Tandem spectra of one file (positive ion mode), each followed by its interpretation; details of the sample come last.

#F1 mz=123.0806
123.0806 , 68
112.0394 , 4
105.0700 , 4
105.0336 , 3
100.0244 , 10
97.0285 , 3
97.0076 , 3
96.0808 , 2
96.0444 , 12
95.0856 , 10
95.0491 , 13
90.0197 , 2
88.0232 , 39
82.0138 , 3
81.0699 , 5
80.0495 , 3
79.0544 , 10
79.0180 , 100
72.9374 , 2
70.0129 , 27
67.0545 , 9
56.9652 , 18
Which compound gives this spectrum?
Ion C8H11O+, likely [M+H]+ of C8H10O; structure open. Elutes at 1.7 min.
Peak formulas, by exact mass: 67.0545 = C5H7+ (C3H4O lost) | 79.0180 = C5H3O+ (C3H8 lost) | 79.0544 = C6H7+ (C2H4O lost) | 81.0699 = C6H9+ (C2H2O lost) | 95.0491 = C6H7O+ (C2H4 lost) | 95.0856 = C7H11+ (CO lost) | 123.0806 = C8H11O+ (precursor)

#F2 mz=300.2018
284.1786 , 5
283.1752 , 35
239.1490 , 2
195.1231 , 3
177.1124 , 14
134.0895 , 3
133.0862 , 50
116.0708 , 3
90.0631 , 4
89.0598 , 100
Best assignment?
[M+NH4]+ of C12H26O7: Hexaethylene glycol, OCCOCCOCCOCCOCCOCCO. Likely class: Organooxygen compounds. Elutes at 1.9 min.
Possible structures for C12H26O7 [M+NH4]+ (probability): Hexaethylene glycol, OCCOCCOCCOCCOCCOCCO: 0.94 | none of these: 0.06
Peak formulas, by exact mass: 89.0598 = C4H9O2+ from *CCOCCO | 133.0862 = C6H13O3+ from *CCOCCOCCO | 283.1752 = C12H27O7+ (NH3 lost)

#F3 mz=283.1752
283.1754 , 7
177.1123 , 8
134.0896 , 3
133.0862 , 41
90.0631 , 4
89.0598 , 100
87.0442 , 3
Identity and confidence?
[M+H]+ of Hexaethylene glycol (C12H26O7); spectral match. C(CO)OCCOCCOCCOCCOCCO A positional isomer or stereoisomer could give the same spectrum. (Organic oxygen compounds / Organooxygen compounds). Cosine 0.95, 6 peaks. Co-elutes with F2, which gives this ion as a fragment: possibly formed in the source. Elutes at 1.9 min.
Peak formulas, by exact mass: 87.0442 = C4H7O2+ | 89.0598 = C4H9O2+ from *CCOCCO | 133.0862 = C6H13O3+ from *CCOCCOCCO | 177.1123 = C8H17O4+ from *CCOCCOCCOCCO | 283.1754 = C12H27O7+ (precursor)

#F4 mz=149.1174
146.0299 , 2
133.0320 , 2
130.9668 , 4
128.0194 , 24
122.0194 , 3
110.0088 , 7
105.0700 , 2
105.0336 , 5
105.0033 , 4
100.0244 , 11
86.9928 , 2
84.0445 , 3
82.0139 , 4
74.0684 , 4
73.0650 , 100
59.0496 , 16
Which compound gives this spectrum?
Ion C7H17O3+, likely [M+H]+ of C7H16O3; structure open. Likely class: Organooxygen compounds. Elutes at 1.9 min.
Peak formulas, by exact mass: 59.0496 = C3H7O+ (C4H10O2 lost) | 73.0650 = C4H9O+ (C3H8O2 lost)

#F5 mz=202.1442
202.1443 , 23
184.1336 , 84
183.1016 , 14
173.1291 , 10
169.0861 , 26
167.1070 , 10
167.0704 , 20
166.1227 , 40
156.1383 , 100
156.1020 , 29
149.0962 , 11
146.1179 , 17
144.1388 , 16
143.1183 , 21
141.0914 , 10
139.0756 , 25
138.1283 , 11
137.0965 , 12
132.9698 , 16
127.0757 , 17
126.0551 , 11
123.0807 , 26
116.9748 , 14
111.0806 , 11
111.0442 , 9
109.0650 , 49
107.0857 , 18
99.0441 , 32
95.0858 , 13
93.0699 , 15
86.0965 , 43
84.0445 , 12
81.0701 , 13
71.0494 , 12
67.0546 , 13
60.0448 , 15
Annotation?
Ion C10H20NO3+, likely [M+H]+ of C10H19NO3; structure open. Elutes at 2.0 min.
Peak formulas, by exact mass: 60.0448 = C2H6NO+ | 67.0546 = C5H7+ | 71.0494 = C4H7O+ | 81.0701 = C6H9+ | 84.0445 = C4H6NO+ | 86.0965 = C5H12N+ | 93.0699 = C7H9+ | 95.0858 = C7H11+ | 99.0441 = C5H7O2+ | 107.0857 = C8H11+ (C2H9NO3 lost) | 109.0650 = C7H9O+ (C3H11NO2 lost) | 111.0442 = C6H7O2+ (C4H13NO lost) | 111.0806 = C7H11O+ (C3H9NO2 lost) | 123.0807 = C8H11O+ (C2H9NO2 lost) | 127.0757 = C7H11O2+ (C3H9NO lost) | 137.0965 = C9H13O+ (CH7NO2 lost) | 138.1283 = C9H16N+ (CH2O2 + H2O lost) | 139.0756 = C8H11O2+ (C2H9NO lost) | 141.0914 = C8H13O2+ (C2H7NO lost) | 144.1388 = C8H18NO+ (C2H2O2 lost) | 146.1179 = C7H16NO2+ (C3H4O lost) | 149.0962 = C10H13O+ (2 H2O + NH3 lost) | 156.1020 = C8H14NO2+ (C2H6O lost) | 156.1383 = C9H18NO+ (CH2O2 lost) | 166.1227 = C10H16NO+ (2 H2O lost) | 167.1070 = C10H15O2+ (H2O + NH3 lost) | 184.1336 = C10H18NO2+ (H2O lost) | 202.1443 = C10H20NO3+ (precursor)

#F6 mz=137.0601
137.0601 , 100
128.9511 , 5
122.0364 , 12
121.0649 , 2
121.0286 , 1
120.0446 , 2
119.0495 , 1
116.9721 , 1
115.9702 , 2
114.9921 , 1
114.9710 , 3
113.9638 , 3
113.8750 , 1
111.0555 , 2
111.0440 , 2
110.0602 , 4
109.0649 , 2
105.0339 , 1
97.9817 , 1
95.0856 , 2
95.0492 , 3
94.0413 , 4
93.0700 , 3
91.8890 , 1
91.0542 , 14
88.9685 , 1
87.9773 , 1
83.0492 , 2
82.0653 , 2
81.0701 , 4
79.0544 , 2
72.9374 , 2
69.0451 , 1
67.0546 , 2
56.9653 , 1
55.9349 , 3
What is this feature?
Composition C8H9O2+; not identified further. Elutes at 2.0 min.
Peak formulas, by exact mass: 67.0546 = C5H7+ (C3H2O2 lost) | 79.0544 = C6H7+ (C2H2O2 lost) | 81.0701 = C6H9+ (C2O2 lost) | 83.0492 = C5H7O+ (C3H2O lost) | 91.0542 = C7H7+ (CH2O2 lost) | 93.0700 = C7H9+ (CO2 lost) | 94.0413 = C6H6O+• | 95.0492 = C6H7O+ (C2H2O lost) | 105.0339 = C7H5O+ (CH4O lost) | 109.0649 = C7H9O+ (CO lost) | 111.0440 = C6H7O2+ (C2H2 lost) | 119.0495 = C8H7O+ (H2O lost) | 121.0286 = C7H5O2+ (CH4 lost) | 122.0364 = C7H6O2+• | 137.0601 = C8H9O2+ (precursor)

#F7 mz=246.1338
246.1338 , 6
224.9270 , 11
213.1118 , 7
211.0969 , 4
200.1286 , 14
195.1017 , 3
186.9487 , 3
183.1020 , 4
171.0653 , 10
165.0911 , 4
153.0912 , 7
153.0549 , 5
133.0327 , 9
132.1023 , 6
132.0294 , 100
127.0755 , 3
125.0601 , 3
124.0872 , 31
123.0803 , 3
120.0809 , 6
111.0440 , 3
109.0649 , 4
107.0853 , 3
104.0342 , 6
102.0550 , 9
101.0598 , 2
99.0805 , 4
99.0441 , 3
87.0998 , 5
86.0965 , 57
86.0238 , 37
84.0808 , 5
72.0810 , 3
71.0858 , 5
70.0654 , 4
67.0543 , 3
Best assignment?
Ion C11H20NO5+, likely [M+H]+ of C11H19NO5; structure open. Likely class: Carboxylic acids and derivatives. Elutes at 2.0 min.
Possible structures for C11H19NO5 [M+H]+ (probability): CCCCCC(=O)CC(NCC(=O)O)C(=O)O (in silico): 0.21 | none of these: 0.79
Peak formulas, by exact mass: 70.0654 = C4H8N+ | 71.0858 = C5H11+ | 84.0808 = C5H10N+ | 86.0238 = C3H4NO2+ | 86.0965 = C5H12N+ | 99.0805 = C6H11O+ | 102.0550 = C4H8NO2+ | 104.0342 = C3H6NO3+ | 109.0649 = C7H9O+ | 120.0809 = C8H10N+ | 132.0294 = C4H6NO4+ | 132.1023 = C6H14NO2+ | 153.0549 = C8H9O3+ (C3H11NO2 lost) | 153.0912 = C9H13O2+ (C2H7NO3 lost) | 165.0911 = C10H13O2+ (CH7NO3 lost) | 171.0653 = C8H11O4+ (C3H9NO lost) | 200.1286 = C10H18NO3+ (CH2O2 lost) | 246.1338 = C11H20NO5+ (precursor)

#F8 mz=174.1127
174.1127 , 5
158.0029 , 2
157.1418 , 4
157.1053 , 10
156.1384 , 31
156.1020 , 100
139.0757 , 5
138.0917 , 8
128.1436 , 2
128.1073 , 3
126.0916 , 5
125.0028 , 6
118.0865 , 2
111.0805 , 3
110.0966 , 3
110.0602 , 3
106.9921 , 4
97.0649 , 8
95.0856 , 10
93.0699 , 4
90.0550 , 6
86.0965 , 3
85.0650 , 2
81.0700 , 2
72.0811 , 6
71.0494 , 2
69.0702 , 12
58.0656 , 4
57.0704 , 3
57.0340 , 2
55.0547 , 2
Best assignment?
Ion C8H16NO3+, likely [M+H]+ of C8H15NO3; structure open. Elutes at 2.1 min.
Peak formulas, by exact mass: 69.0702 = C5H9+ | 72.0811 = C4H10N+ | 90.0550 = C3H8NO2+ (C5H8O lost) | 93.0699 = C7H9+ (CH7NO3 lost) | 95.0856 = C7H11+ (CH5NO3 lost) | 97.0649 = C6H9O+ (C2H7NO2 lost) | 126.0916 = C7H12NO+ (CH4O2 lost) | 138.0917 = C8H12NO+ (2 H2O lost) | 139.0757 = C8H11O2+ (H2O + NH3 lost) | 156.1020 = C8H14NO2+ (H2O lost) | 174.1127 = C8H16NO3+ (precursor)

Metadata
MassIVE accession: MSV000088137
